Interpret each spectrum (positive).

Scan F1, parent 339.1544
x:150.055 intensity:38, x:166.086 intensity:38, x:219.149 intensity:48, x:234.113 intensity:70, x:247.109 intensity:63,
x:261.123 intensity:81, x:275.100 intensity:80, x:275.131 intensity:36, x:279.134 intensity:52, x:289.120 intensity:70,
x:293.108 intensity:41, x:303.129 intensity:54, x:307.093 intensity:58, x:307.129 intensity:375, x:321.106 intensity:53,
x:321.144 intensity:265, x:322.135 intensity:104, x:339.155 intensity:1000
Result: Composition C16H23N2O6+; not identified further. Confidence 0.99. tR 187 s.
Assigned peaks: 339.155: C16H23N2O6+ (precursor); 321.144: C16H21N2O5+; 307.129: C15H19N2O5+; 279.134: C14H19N2O4+; 261.123: C14H17N2O3+; 234.113: C13H16NO3+; 219.149: C13H19N2O+; 166.086: C9H12NO2+; 150.055: C8H8NO2+

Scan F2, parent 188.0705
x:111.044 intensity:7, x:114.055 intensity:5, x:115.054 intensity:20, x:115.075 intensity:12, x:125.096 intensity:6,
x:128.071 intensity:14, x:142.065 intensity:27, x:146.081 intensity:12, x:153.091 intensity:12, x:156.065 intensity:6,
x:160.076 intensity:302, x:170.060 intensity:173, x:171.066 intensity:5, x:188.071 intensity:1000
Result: Composition C11H10NO2+; not identified further. Confidence 1.00. tR 188 s.
Assigned peaks: 188.071: C11H10NO2+ (precursor); 170.060: C11H8NO+; 160.076: C10H10NO+; 142.065: C10H8N+; 115.054: C9H7+

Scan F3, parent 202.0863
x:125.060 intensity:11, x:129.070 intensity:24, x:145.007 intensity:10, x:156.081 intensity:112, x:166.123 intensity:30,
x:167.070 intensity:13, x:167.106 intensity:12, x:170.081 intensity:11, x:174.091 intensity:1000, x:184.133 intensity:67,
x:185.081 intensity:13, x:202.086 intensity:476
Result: C12H12NO2+; most likely C12H11NO2 as [M+H]+. No structure assigned. Confidence 0.78. tR 196 s.
Assigned peaks: 202.086: C12H12NO2+ (precursor); 174.091: C11H12NO+; 156.081: C11H10N+

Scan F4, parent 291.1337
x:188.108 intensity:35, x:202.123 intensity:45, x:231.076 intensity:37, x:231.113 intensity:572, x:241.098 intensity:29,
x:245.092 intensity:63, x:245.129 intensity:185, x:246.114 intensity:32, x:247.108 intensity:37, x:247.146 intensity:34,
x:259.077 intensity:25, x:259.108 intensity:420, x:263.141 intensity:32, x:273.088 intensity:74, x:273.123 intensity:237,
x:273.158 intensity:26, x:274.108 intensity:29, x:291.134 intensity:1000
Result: Composition C15H19N2O4+; not identified further. Confidence 1.00. tR 197 s.
Assigned peaks: 291.134: C15H19N2O4+ (precursor); 274.108: C15H16NO4+; 273.123: C15H17N2O3+; 259.108: C14H15N2O3+; 247.108: C13H15N2O3+; 246.114: C14H16NO3+; 245.129: C14H17N2O2+; 245.092: C13H13N2O3+; 241.098: C14H13N2O2+; 231.113: C13H15N2O2+; 231.076: C12H11N2O3+; 202.123: C13H16NO+; 188.108: C12H14NO+

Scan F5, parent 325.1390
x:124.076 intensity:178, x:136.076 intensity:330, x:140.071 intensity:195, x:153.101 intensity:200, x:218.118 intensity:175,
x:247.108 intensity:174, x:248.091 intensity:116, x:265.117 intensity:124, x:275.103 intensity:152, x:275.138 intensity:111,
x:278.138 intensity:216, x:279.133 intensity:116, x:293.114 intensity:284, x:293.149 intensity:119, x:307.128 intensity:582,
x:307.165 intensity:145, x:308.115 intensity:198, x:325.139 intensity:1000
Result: Composition C15H21N2O6+; not identified further. Confidence 0.99. tR 198 s.
Assigned peaks: 325.139: C15H21N2O6+ (precursor); 307.128: C15H19N2O5+; 293.114: C14H17N2O5+; 279.133: C14H19N2O4+; 275.103: C14H15N2O4+; 265.117: C13H17N2O4+; 247.108: C13H15N2O3+; 218.118: C13H16NO2+; 153.101: C8H13N2O+; 140.071: C7H10NO2+; 136.076: C8H10NO+; 124.076: C7H10NO+

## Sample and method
Source given for the study: environmental samples
MS platform: Q Exactive
Sample metadata: material: seawater dissolved organic matter; method: acidic mobile phase; setting: surface seawater, pier
Data set: 2D-DOM I
